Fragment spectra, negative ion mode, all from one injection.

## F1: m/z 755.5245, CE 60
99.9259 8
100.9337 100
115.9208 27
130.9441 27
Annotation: Unknown. RT 663 s.

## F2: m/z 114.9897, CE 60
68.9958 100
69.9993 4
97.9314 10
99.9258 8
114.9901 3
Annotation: Unassigned. RT 664 s.

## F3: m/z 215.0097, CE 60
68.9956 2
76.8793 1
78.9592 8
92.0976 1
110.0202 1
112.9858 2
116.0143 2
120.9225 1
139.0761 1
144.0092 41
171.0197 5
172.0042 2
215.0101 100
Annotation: Likely formula C10H4N2O4 ([M-H]-, ion C10H3N2O4-). RT 664 s.
Ranked candidates for C10H4N2O4 [M-H]-: pyrrolo[3,4-f]isoindole-1,3,5,7-tetrone, O=c1[nH]c(=O)c2cc3c(=O)[nH]c(=O)c3cc12 49%; pyrrolo[3,4-e]isoindole-1,3,6,8-tetrone, O=c1[nH]c(=O)c2c1ccc1c(=O)[nH]c(=O)c12 11%; 3,5-diiminofuro[3,4-f][2]benzofuran-1,7-dione, N=c1oc(=O)c2cc3c(=O)oc(=N)c3cc12 4%; not listed 36%

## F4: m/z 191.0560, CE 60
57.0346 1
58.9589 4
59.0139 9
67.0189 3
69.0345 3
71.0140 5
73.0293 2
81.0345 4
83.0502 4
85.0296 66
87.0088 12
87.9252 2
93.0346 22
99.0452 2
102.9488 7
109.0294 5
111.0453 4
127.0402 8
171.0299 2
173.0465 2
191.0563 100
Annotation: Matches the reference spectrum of Quinic acid. Formula C7H12O6, ion [M-H]-, structure O=C(O)C1(O)CC(O)C(O)C(O)C1. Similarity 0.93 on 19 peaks. RT 665 s.

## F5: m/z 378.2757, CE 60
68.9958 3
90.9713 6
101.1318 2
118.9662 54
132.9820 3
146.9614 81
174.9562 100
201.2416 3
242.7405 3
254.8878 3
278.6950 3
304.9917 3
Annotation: Not annotated. RT 665 s.

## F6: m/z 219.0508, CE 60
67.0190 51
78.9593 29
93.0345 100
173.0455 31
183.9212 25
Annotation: Ion formula C8H11O7-; adduct and structure open. RT 669 s.

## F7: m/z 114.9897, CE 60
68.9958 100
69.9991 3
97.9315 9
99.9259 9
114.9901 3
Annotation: No confident match or formula. RT 673 s.

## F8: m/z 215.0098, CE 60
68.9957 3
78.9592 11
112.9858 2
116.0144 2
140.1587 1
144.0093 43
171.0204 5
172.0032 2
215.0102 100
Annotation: Likely formula C10H4N2O4 ([M-H]-, ion C10H3N2O4-). RT 673 s.
Ranked candidates for C10H4N2O4 [M-H]-: pyrrolo[3,4-f]isoindole-1,3,5,7-tetrone, O=c1[nH]c(=O)c2cc3c(=O)[nH]c(=O)c3cc12 49%; pyrrolo[3,4-e]isoindole-1,3,6,8-tetrone, O=c1[nH]c(=O)c2c1ccc1c(=O)[nH]c(=O)c12 11%; 3,5-diiminofuro[3,4-f][2]benzofuran-1,7-dione, N=c1oc(=O)c2cc3c(=O)oc(=N)c3cc12 4%; not listed 36%

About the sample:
Source: Quercus ilex
MS platform: Thermo Q Exactive Orbitrap
Study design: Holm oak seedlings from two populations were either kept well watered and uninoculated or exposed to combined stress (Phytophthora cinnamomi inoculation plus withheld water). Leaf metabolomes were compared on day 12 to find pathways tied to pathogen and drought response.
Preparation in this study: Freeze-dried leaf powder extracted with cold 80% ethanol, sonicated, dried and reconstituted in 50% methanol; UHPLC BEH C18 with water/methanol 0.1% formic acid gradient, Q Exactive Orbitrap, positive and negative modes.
Material: leaf
Time: day 12
Treatment: combined stress (P. cinnamomi inoculation plus drought)
Method: negative mode
Project: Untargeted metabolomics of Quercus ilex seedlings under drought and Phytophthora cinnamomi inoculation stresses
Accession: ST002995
